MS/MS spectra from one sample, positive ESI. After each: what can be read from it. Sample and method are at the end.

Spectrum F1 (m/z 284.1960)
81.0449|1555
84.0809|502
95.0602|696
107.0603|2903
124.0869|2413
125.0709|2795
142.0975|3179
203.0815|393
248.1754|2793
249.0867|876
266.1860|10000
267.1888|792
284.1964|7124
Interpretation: C14H26N3O3+; most likely C14H25N3O3 as [M+H]+. No structure assigned. Confidence 0.98. RT 0.7 min.
Ranked candidates for C14H25N3O3 [M+H]+: CCCCCC(O)CC(=O)NC(CO)Cc1cnc[nH]1 (in silico) (0.07) | CCC(O)CCCCC(=O)NC(CO)Cc1cnc[nH]1 (in silico) (0.03) | O=C(CCCCCCCO)NC(CO)Cc1cnc[nH]1 (in silico) (0.03) | something else (0.87)
Peak assignments: m/z 81.0449 C4H5N2+ | m/z 84.0809 C5H10N+ | m/z 95.0602 C5H7N2+ (loss of C9H19NO3) | m/z 107.0603 C6H7N2+ (loss of C8H19NO3) | m/z 124.0869 C6H10N3+ (loss of C8H16O3) | m/z 125.0709 C6H9N2O+ (loss of C8H17NO2) | m/z 142.0975 C6H12N3O+ (loss of C8H14O2) | m/z 248.1754 C14H22N3O+ (loss of 2 H2O) | m/z 266.1860 C14H24N3O2+ (loss of H2O) | m/z 284.1964 precursor

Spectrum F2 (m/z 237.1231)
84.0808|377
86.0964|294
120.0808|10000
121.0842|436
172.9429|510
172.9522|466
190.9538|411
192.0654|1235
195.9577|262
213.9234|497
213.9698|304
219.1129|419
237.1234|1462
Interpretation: C12H17N2O3+; most likely C12H16N2O3 as [M+H]+. No structure assigned. Confidence 0.95. RT 0.6 min.
Peak assignments: m/z 120.0808 C8H10N+ (loss of C4H7NO3) | m/z 192.0654 C10H10NO3+ (loss of C2H7N) | m/z 219.1129 C12H15N2O2+ (loss of H2O) | m/z 237.1234 precursor

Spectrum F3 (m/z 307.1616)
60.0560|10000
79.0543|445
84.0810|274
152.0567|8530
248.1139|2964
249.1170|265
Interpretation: Not annotated. RT 0.6 min.

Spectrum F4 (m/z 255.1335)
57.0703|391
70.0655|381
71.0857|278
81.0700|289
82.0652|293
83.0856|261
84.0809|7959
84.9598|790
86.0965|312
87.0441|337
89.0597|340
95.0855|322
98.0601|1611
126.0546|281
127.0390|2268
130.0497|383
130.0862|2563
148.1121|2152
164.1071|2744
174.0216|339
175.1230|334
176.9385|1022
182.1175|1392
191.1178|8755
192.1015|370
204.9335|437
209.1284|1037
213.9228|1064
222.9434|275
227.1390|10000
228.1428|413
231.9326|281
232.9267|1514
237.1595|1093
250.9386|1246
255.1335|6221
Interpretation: The ion is C12H19N2O4+. Likely class: Carboxylic acids and derivatives. Confidence 0.96. RT 0.6 min.
Peak assignments: m/z 84.0809 C5H10N+ (loss of C7H9NO4) | m/z 98.0601 C5H8NO+ (loss of C7H11NO3) | m/z 127.0390 C6H7O3+ (loss of C6H12N2O) | m/z 130.0862 C6H12NO2+ (loss of C6H7NO2) | m/z 148.1121 C10H14N+ (loss of C2H5NO4) | m/z 164.1071 C10H14NO+ (loss of C2H5NO3) | m/z 182.1175 C10H16NO2+ (loss of C2H3NO2) | m/z 191.1178 C11H15N2O+ (loss of CH2O2 + H2O) | m/z 209.1284 C11H17N2O2+ (loss of CH2O2) | m/z 227.1390 C11H19N2O3+ (loss of CO) | m/z 255.1335 precursor

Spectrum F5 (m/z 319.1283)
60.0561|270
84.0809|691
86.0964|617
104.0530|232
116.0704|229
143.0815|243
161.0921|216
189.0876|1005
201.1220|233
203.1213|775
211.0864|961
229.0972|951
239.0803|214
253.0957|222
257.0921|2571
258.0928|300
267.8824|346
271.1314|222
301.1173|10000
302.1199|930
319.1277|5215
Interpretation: Ion formula probably C16H19N2O5+. Another ion of the same compound would help confirm this. Confidence 0.58. RT 0.7 min.
Peak assignments: m/z 84.0809 C5H10N+ | m/z 86.0964 C5H12N+ | m/z 189.0876 C7H13N2O4+ (loss of C9H6O) | m/z 211.0864 C13H11N2O+ (loss of C3H8O4) | m/z 229.0972 C13H13N2O2+ (loss of C3H6O3) | m/z 257.0921 C14H13N2O3+ (loss of C2H6O2) | m/z 301.1173 C16H17N2O4+ (loss of H2O) | m/z 319.1277 precursor

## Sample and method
Species: Homo sapiens
MS platform: Q Exactive
Treatment: stored in buffer
Material: stool
Method: C18 RP UHPLC positive, Q Exactive
Dataset: Neurogerm Core buffer-stored samples.
